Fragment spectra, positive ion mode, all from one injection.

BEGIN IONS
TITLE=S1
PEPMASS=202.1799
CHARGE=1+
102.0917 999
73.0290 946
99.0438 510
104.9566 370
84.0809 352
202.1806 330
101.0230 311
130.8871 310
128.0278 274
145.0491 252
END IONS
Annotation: The ion is C11H24NO2+. tR 582 s.
Assigned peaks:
  73.0290 C3H5O2+ (loss of C8H19N)
  84.0809 C5H10N+ (loss of C6H14O2)
  99.0438 C5H7O2+ (loss of C6H17N)
  102.0917 C5H12NO+ (loss of C6H12O)
  202.1806 C11H24NO2+ precursor

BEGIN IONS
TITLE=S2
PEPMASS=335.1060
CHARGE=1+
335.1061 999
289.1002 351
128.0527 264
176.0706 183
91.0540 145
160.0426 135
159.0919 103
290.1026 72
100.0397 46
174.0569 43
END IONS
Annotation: Level 3: C16H18N2O4S | [M+H]+ | Penicillin G or isomer | C(C(=O)NC1C(=O)N2C1SC(C)(C)C2C(=O)O)c1ccccc1. tR 630 s.
Assigned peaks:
  100.0397 C4H6NO2+
  128.0527 C6H10NS+
  159.0919 C10H11N2+ (loss of C6H8O4S)
  160.0426 C6H10NO2S+ (loss of C10H9NO2)
  176.0706 C10H10NO2+ (loss of C6H9NO2S)
  289.1002 C15H17N2O2S+ (loss of CH2O2)
  335.1061 C16H19N2O4S+ precursor

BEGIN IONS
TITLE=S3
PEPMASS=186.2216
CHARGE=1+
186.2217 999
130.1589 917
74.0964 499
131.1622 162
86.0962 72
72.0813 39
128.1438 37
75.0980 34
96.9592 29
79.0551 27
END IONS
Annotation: The ion is C12H28N+. tR 750 s.
Assigned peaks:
  72.0813 C4H10N+ (loss of C8H18)
  74.0964 C4H12N+ (loss of C8H16)
  86.0962 C5H12N+ (loss of C7H16)
  128.1438 C8H18N+ (loss of C4H10)
  130.1589 C8H20N+ (loss of C4H8)
  186.2217 C12H28N+ precursor

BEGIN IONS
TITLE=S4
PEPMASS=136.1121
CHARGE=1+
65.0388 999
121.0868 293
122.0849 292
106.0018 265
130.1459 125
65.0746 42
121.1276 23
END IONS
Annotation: The ion is C9H14N+. tR 837 s.
Assigned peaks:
  65.0388 C5H5+ (loss of C4H9N)

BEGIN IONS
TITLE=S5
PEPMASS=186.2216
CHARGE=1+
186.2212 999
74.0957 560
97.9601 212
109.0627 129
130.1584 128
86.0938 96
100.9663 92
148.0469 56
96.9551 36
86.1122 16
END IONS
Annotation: The ion is C12H28N+. Class: Organonitrogen compounds. tR 840 s.
Assigned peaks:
  74.0957 C4H12N+ (loss of C8H16)
  130.1584 C8H20N+ (loss of C4H8)
  186.2212 C12H28N+ precursor

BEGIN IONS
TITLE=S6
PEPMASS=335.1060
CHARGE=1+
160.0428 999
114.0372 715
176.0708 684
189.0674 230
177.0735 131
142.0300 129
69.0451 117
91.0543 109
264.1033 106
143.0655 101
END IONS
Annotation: Tentative: Penicillin G (C16H18N2O4S, [M+H]+), CC1(C)SC2C(NC(=O)Cc3ccccc3)C(=O)N2C1C(=O)O, or a close isomer. tR 856 s.
Assigned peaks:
  69.0451 C3H5N2+
  91.0543 C7H7+
  114.0372 C5H8NS+
  160.0428 C6H10NO2S+ (loss of C10H9NO2)
  176.0708 C10H10NO2+ (loss of C6H9NO2S)

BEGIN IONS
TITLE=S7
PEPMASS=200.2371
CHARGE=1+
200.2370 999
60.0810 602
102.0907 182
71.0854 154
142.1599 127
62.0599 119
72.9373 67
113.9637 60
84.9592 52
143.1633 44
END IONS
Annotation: The ion is C13H30N+. Class: Organonitrogen compounds. tR 905 s.
Ranked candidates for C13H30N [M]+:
  0.32 decyltrimethylammonium ion, CCCCCCCCCC[N+](C)(C)C
  0.68 none of these
Assigned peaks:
  60.0810 C3H10N+ (loss of C10H20)
  71.0854 C5H11+ (loss of C8H19N)
  142.1599 C9H20N+ (loss of C4H10)
  200.2370 C13H30N+ precursor

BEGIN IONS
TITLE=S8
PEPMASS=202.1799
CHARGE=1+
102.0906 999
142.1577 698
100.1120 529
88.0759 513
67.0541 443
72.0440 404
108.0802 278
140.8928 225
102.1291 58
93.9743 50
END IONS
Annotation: The ion is C11H24NO2+. tR 997 s.
Assigned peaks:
  67.0541 C5H7+ (loss of C6H17NO2)
  72.0440 C3H6NO+ (loss of C8H18O)
  88.0759 C4H10NO+ (loss of C7H14O)
  100.1120 C6H14N+ (loss of C5H10O2)
  102.0906 C5H12NO+ (loss of C6H12O)
  108.0802 C7H10N+ (loss of C4H14O2)

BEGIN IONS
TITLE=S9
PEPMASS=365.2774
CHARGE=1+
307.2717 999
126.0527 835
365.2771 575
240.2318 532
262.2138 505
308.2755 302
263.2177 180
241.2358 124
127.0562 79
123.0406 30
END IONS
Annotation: Lauramidopropyl betaine, CCCCCCCCCCCC(=O)NCCC[N+](C)(C)CC(=O)[O-] or a close isomer (C19H38N2O3, [M+Na]+). Class: Carboxylic acids and derivatives. tR 1046 s.
Ranked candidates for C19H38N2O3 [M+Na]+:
  0.91 Lauramidopropyl betaine, CCCCCCCCCCCC(=O)NCCC[N+](C)(C)CC(=O)[O-]
  0.09 none of these
Assigned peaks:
  126.0527 C4H9NNaO2+
  240.2318 C15H30NO+ (loss of C4H8NNaO2)
  262.2138 C15H29NNaO+ (loss of C4H9NO2)
  307.2717 C17H36N2NaO+ (loss of C2H2O2)
  365.2771 C19H38N2NaO3+ precursor

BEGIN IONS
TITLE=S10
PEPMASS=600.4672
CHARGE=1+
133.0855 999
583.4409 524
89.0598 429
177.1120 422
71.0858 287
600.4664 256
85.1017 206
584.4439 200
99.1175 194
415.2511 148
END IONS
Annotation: C30H62O10, [M+NH4]+: Polidocanol or an isomer (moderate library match). CCCCCCCCCCCCOCCOCCOCCOCCOCCOCCOCCOCCOCCO The spectrum does not place double bonds or branches. tR 1225 s.
Assigned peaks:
  71.0858 C5H11+
  85.1017 C6H13+
  89.0598 C4H9O2+
  99.1175 C7H15+
  133.0855 C6H13O3+
  177.1120 C8H17O4+
  583.4409 C30H63O10+ (loss of NH3)
  600.4664 C30H66NO10+ precursor

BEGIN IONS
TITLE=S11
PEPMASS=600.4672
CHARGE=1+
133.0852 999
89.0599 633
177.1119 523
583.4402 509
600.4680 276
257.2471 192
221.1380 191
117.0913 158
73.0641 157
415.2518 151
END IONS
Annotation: [M+NH4]+ of C30H62O10. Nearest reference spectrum Polidocanol, CCCCCCCCCCCCOCCOCCOCCOCCOCCOCCOCCOCCOCCO; the fit is partial, so an isomer is as likely. Chain, branch and double-bond positions are not determined. tR 1255 s.
Assigned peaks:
  73.0641 C4H9O+
  89.0599 C4H9O2+
  117.0913 C6H13O2+
  133.0852 C6H13O3+
  177.1119 C8H17O4+
  221.1380 C10H21O5+
  257.2471 C16H33O2+
  415.2518 C18H39O10+ (loss of C12H27N)
  583.4402 C30H63O10+ (loss of NH3)
  600.4680 C30H66NO10+ precursor

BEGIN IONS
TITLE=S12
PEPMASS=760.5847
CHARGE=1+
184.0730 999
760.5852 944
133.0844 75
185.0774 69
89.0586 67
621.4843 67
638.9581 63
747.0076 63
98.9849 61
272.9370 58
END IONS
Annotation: Fragments are those of a phosphatidylcholine. Mass fits PC 34:1, C42H82NO8P, as [M+H]+. tR 1324 s.
Assigned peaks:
  98.9849 H4O4P+
  184.0730 C5H15NO4P+
  621.4843 C34H70O7P+ (loss of C8H13NO)
  760.5852 C42H83NO8P+ precursor

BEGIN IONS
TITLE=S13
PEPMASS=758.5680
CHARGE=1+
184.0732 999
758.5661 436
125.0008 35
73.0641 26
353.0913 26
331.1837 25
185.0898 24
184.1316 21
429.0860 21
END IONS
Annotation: phosphatidylcholine; PC 34:2; C42H80NO8P; [M+H]+. tR 1324 s.
Assigned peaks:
  184.0732 C5H15NO4P+
  758.5661 C42H81NO8P+ precursor

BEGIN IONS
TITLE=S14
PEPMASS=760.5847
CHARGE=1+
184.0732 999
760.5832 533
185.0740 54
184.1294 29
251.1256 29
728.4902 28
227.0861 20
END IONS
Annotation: Lipid: PC 34:1 (C42H82NO8P, [M+H]+). tR 1353 s.
Assigned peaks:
  184.0732 C5H15NO4P+
  760.5832 C42H83NO8P+ precursor

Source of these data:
Sample origin: Homo sapiens
Acquired on: 6540 Q-TOF LC/MS
Material: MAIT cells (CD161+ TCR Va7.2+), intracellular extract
Treatment: anti-CD3/CD28 antibodies
Time: 16 h
Title: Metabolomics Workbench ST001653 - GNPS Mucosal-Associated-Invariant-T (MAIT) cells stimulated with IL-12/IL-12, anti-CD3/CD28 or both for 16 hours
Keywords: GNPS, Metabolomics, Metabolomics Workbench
